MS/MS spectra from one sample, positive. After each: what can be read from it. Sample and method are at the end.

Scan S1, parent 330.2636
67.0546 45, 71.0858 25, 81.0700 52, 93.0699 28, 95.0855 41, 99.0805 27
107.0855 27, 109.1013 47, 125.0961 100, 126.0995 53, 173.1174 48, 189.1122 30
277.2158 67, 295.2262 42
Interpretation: Ion C18H36NO4+, likely [M+NH4]+ of C18H32O4; structure open. Confidence 0.97. Elutes at 242 s.
Assigned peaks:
m/z 295.2262 C18H31O3+ (H2O + NH3 lost)
m/z 277.2158 C18H29O2+ (2 H2O + NH3 lost)
m/z 189.1122 C9H17O4+
m/z 173.1174 C9H17O3+
m/z 125.0961 C8H13O+
m/z 109.1013 C8H13+
m/z 107.0855 C8H11+
m/z 99.0805 C6H11O+
m/z 95.0855 C7H11+
m/z 93.0699 C7H9+
m/z 81.0700 C6H9+
m/z 71.0858 C5H11+
m/z 67.0546 C5H7+

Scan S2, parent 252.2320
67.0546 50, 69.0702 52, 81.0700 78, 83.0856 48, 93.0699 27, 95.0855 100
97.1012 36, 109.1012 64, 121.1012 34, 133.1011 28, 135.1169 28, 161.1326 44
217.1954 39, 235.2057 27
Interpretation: Ion formula C16H30NO+; adduct and structure open. Class: Fatty Acyls. Confidence 1.00. Elutes at 247 s.
Assigned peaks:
m/z 235.2057 C16H27O+ (NH3 lost)
m/z 217.1954 C16H25+ (H2O + NH3 lost)
m/z 135.1169 C10H15+
m/z 133.1011 C10H13+
m/z 109.1012 C8H13+
m/z 97.1012 C7H13+
m/z 95.0855 C7H11+
m/z 93.0699 C7H9+
m/z 83.0856 C6H11+
m/z 81.0700 C6H9+
m/z 69.0702 C5H9+
m/z 67.0546 C5H7+

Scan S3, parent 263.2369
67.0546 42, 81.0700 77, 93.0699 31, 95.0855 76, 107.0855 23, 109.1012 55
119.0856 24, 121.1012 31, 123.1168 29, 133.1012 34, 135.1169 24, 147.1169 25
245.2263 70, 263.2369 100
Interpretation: Ion formula C18H31O+; adduct and structure open. Confidence 1.00. Elutes at 243 s.
Assigned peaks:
m/z 263.2369 C18H31O+ precursor
m/z 245.2263 C18H29+ (H2O lost)
m/z 147.1169 C11H15+
m/z 135.1169 C10H15+
m/z 133.1012 C10H13+
m/z 123.1168 C9H15+
m/z 119.0856 C9H11+
m/z 109.1012 C8H13+
m/z 107.0855 C8H11+
m/z 95.0855 C7H11+
m/z 93.0699 C7H9+
m/z 81.0700 C6H9+
m/z 67.0546 C5H7+

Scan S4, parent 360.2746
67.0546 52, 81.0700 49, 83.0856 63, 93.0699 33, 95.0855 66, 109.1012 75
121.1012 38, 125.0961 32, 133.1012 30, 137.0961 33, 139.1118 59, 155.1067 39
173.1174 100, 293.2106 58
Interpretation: Ion C19H38NO5+, likely [M+NH4]+ of C19H34O5; structure open. Confidence 0.93. Elutes at 245 s.
Assigned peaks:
m/z 293.2106 C18H29O3+ (CH9NO2 lost)
m/z 173.1174 C9H17O3+
m/z 155.1067 C9H15O2+
m/z 139.1118 C9H15O+
m/z 137.0961 C9H13O+
m/z 133.1012 C10H13+
m/z 125.0961 C8H13O+
m/z 109.1012 C8H13+
m/z 95.0855 C7H11+
m/z 93.0699 C7H9+
m/z 83.0856 C6H11+
m/z 81.0700 C6H9+
m/z 67.0546 C5H7+

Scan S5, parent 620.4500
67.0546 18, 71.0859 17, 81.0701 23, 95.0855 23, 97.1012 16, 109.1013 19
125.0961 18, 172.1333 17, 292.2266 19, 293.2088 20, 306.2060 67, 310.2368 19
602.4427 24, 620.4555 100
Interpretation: Ion formula probably C36H62NO7+. Confidence 0.63. Elutes at 247 s.
Assigned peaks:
m/z 620.4555 C36H62NO7+ precursor
m/z 602.4427 C36H60NO6+ (H2O lost)
m/z 310.2368 C18H32NO3+
m/z 306.2060 C18H28NO3+
m/z 292.2266 C18H30NO2+
m/z 172.1333 C9H18NO2+
m/z 125.0961 C8H13O+
m/z 109.1013 C8H13+
m/z 97.1012 C7H13+
m/z 95.0855 C7H11+
m/z 81.0701 C6H9+
m/z 71.0859 C5H11+
m/z 67.0546 C5H7+

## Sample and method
Source given for the study: environmental samples
Instrument: Q Exactive
Preparation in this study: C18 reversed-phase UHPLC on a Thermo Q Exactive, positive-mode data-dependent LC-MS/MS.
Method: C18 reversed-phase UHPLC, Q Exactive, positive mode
Study: EMP 500 Metabolomics
Accession: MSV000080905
